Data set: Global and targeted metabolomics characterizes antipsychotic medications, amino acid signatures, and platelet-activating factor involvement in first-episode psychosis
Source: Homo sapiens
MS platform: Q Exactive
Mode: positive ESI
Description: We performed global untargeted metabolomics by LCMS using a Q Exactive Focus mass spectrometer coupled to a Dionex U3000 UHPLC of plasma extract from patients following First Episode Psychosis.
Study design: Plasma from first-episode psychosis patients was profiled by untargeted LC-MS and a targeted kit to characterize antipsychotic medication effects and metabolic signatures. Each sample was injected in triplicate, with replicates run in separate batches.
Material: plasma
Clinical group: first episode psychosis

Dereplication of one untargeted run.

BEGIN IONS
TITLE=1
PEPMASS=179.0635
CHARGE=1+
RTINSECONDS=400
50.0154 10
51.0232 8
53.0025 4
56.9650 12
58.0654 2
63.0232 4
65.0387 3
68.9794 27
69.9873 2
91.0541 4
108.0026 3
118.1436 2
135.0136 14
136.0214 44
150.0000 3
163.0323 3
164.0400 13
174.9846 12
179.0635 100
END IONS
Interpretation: Best ion formula, uncertain: C9H11N2S+.
Peak formulas, by exact mass: 179.0635 = precursor; 164.0400 = C8H8N2S+•; 163.0323 = C8H7N2S+; 136.0214 = C7H6NS+; 135.0136 = C7H5NS+•; 91.0541 = C7H7+; 68.9794 = C3HS+; 65.0387 = C5H5+; 63.0232 = C5H3+; 58.0654 = C3H8N+; 51.0232 = C4H3+; 50.0154 = C4H2+•
Chance of each structure for C9H10N2S [M+H]+: N,N-dimethyl-1,3-benzothiazol-2-amine, CN(C)c1nc2ccccc2s1: 48%; none of these: 52%

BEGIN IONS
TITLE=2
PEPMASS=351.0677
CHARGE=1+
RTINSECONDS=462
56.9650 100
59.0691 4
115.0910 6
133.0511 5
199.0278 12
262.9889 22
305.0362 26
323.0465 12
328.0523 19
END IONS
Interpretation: No confident match or formula.

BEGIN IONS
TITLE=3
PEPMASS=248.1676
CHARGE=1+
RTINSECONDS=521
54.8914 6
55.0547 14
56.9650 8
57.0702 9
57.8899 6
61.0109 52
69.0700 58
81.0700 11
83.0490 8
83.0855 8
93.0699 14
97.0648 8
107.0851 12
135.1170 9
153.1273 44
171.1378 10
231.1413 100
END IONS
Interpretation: The ion is C12H26NO2S+.
Peak formulas, by exact mass: 231.1413 = C12H23O2S+; 171.1378 = C10H19O2+; 153.1273 = C10H17O+; 135.1170 = C10H15+; 107.0851 = C8H11+; 97.0648 = C6H9O+; 93.0699 = C7H9+; 83.0855 = C6H11+; 83.0490 = C5H7O+; 81.0700 = C6H9+; 69.0700 = C5H9+; 61.0109 = C2H5S+; 57.0702 = C4H9+; 55.0547 = C4H7+

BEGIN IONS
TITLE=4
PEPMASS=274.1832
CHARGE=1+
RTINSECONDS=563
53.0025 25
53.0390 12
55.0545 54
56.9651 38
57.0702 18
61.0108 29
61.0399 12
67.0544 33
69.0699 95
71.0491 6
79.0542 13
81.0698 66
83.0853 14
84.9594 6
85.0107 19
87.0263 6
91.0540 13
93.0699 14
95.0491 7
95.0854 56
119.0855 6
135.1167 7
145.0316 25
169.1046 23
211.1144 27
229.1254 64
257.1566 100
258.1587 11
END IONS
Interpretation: Best ion formula, uncertain: C14H28NO2S+.
Peak formulas, by exact mass: 257.1566 = C14H25O2S+; 229.1254 = C12H21O2S+; 211.1144 = C12H19OS+; 169.1046 = C10H17S+; 145.0316 = C6H9O2S+; 135.1167 = C10H15+; 119.0855 = C9H11+; 95.0854 = C7H11+; 95.0491 = C6H7O+; 93.0699 = C7H9+; 91.0540 = C7H7+; 87.0263 = C4H7S+; 85.0107 = C4H5S+; 83.0853 = C6H11+; 81.0698 = C6H9+; 79.0542 = C6H7+; 71.0491 = C4H7O+; 69.0699 = C5H9+; 67.0544 = C5H7+; 61.0108 = C2H5S+; 57.0702 = C4H9+; 55.0545 = C4H7+; 53.0390 = C4H5+; 53.0025 = C3HO+

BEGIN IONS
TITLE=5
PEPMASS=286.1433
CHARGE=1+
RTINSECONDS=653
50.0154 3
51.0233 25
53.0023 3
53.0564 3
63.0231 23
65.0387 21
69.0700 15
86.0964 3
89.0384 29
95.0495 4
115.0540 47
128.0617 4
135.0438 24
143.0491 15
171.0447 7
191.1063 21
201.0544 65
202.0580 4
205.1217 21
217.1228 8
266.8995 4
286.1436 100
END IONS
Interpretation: The ion is C17H20NO3+. Class: Benzodioxoles.
Peak formulas, by exact mass: 286.1436 = precursor; 217.1228 = C14H17O2+; 205.1217 = C13H17O2+; 201.0544 = C12H9O3+; 191.1063 = C12H15O2+; 171.0447 = C11H7O2+; 143.0491 = C10H7O+; 135.0438 = C8H7O2+; 115.0540 = C9H7+; 95.0495 = C6H7O+; 89.0384 = C7H5+; 86.0964 = C5H12N+; 69.0700 = C5H9+; 65.0387 = C5H5+; 63.0231 = C5H3+; 53.0023 = C3HO+; 51.0233 = C4H3+

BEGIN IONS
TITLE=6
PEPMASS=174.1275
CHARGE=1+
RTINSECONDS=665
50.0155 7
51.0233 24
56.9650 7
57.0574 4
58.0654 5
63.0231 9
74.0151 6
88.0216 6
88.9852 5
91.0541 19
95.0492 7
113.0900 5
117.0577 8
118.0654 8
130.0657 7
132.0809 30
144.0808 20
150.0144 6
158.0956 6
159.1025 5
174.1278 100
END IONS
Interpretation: The ion is C12H16N+.
Peak formulas, by exact mass: 174.1278 = precursor; 158.0956 = C11H12N+; 144.0808 = C10H10N+; 132.0809 = C9H10N+; 130.0657 = C9H8N+; 118.0654 = C8H8N+; 117.0577 = C8H7N+•; 91.0541 = C7H7+; 63.0231 = C5H3+; 58.0654 = C3H8N+; 51.0233 = C4H3+; 50.0155 = C4H2+•
Chance of each structure for C12H15N [M+H]+: 2,2,4-Trimethyl-1,2-dihydroquinoline, CC1=CC(C)(C)Nc2ccccc21: 21%; none of these: 79%

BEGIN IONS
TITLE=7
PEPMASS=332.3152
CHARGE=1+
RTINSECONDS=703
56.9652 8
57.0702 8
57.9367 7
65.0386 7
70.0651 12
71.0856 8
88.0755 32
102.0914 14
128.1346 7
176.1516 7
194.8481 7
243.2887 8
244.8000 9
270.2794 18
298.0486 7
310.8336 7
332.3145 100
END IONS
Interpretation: The ion is C19H42NO3+.
Peak formulas, by exact mass: 332.3145 = precursor; 270.2794 = C17H36NO+; 102.0914 = C5H12NO+; 88.0755 = C4H10NO+; 71.0856 = C5H11+; 70.0651 = C4H8N+; 65.0386 = C5H5+; 57.0702 = C4H9+
Chance of each structure for C19H41NO3 [M+H]+: 2-[3-dodecoxypropyl(2-hydroxyethyl)amino]ethanol, CCCCCCCCCCCCOCCCN(CCO)CCO: 13%; none of these: 87%

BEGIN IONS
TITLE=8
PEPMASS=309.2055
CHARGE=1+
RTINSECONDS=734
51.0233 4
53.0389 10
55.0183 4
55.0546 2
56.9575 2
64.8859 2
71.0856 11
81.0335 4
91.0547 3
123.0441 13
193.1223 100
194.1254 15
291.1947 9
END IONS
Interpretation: Best ion formula, uncertain: C18H29O4+.
Peak formulas, by exact mass: 291.1947 = C18H27O3+; 193.1223 = C12H17O2+; 123.0441 = C7H7O2+; 71.0856 = C5H11+; 53.0389 = C4H5+

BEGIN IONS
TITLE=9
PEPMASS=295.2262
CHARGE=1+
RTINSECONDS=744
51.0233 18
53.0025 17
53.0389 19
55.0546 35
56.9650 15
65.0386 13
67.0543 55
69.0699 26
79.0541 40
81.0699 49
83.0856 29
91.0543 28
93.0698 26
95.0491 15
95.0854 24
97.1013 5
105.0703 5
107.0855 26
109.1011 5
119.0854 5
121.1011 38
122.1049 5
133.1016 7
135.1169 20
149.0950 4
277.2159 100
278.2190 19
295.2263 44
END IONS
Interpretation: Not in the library, but it fragments like FA 18:4 offset by +18.0106 = +H2O. Ion formula C18H31O3+. The formula is firmer than the structure.
Peak formulas, by exact mass: 295.2263 = precursor; 149.0950 = C10H13O+; 135.1169 = C10H15+; 133.1016 = C10H13+; 121.1011 = C9H13+; 119.0854 = C9H11+; 109.1011 = C8H13+; 107.0855 = C8H11+; 105.0703 = C8H9+; 97.1013 = C7H13+; 95.0854 = C7H11+; 95.0491 = C6H7O+; 93.0698 = C7H9+; 91.0543 = C7H7+; 83.0856 = C6H11+; 81.0699 = C6H9+; 79.0541 = C6H7+; 69.0699 = C5H9+; 67.0543 = C5H7+; 65.0386 = C5H5+; 55.0546 = C4H7+; 53.0389 = C4H5+; 51.0233 = C4H3+

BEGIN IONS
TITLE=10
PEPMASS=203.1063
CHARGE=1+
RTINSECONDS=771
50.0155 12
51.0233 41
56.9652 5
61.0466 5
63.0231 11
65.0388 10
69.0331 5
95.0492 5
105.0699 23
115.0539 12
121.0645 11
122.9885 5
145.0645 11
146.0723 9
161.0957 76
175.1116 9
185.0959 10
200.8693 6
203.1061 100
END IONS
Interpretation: The ion is C13H15O2+.
Peak formulas, by exact mass: 203.1061 = precursor; 185.0959 = C13H13O+; 175.1116 = C12H15O+; 161.0957 = C11H13O+; 146.0723 = C10H10O+•; 145.0645 = C10H9O+; 121.0645 = C8H9O+; 115.0539 = C9H7+; 105.0699 = C8H9+; 95.0492 = C6H7O+; 69.0331 = C4H5O+; 65.0388 = C5H5+; 63.0231 = C5H3+; 51.0233 = C4H3+; 50.0155 = C4H2+•

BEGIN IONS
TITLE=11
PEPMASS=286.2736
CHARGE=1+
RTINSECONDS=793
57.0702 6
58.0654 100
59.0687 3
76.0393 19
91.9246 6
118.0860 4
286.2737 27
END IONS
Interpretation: C17H36NO2+; most likely C17H35NO2 as [M+H]+. No structure assigned.
Peak formulas, by exact mass: 286.2737 = precursor; 76.0393 = C2H6NO2+; 58.0654 = C3H8N+; 57.0702 = C4H9+
Chance of each structure for C17H35NO2 [M+H]+: dodecyl 3-(dimethylamino)propanoate, CCCCCCCCCCCCOC(=O)CCN(C)C: 10%; none of these: 90%

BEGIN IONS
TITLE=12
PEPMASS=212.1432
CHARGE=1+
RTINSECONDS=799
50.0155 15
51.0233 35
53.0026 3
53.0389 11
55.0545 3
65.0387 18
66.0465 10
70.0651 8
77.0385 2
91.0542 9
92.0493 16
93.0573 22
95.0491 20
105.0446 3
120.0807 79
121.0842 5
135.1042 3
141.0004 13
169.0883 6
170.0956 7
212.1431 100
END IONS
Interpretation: The ion is C15H18N+. Class: Benzene and substituted derivatives.
Peak formulas, by exact mass: 212.1431 = precursor; 170.0956 = C12H12N+; 120.0807 = C8H10N+; 93.0573 = C6H7N+•; 92.0493 = C6H6N+; 91.0542 = C7H7+; 70.0651 = C4H8N+; 65.0387 = C5H5+; 53.0389 = C4H5+; 51.0233 = C4H3+; 50.0155 = C4H2+•

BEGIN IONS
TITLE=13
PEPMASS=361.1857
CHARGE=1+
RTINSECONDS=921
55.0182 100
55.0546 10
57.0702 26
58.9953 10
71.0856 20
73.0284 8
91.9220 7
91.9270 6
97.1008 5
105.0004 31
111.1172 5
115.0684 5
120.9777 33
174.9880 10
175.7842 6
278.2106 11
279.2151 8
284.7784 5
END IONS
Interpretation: The ion is C18H33O3S2+. Another ion of the same compound would help confirm this.
Peak formulas, by exact mass: 279.2151 = C18H31S+; 174.9880 = C6H7O2S2+; 120.9777 = C3H5OS2+; 111.1172 = C8H15+; 105.0004 = C3H5O2S+; 97.1008 = C7H13+; 73.0284 = C3H5O2+; 71.0856 = C5H11+; 58.9953 = C2H3S+; 57.0702 = C4H9+; 55.0546 = C4H7+; 55.0182 = C3H3O+
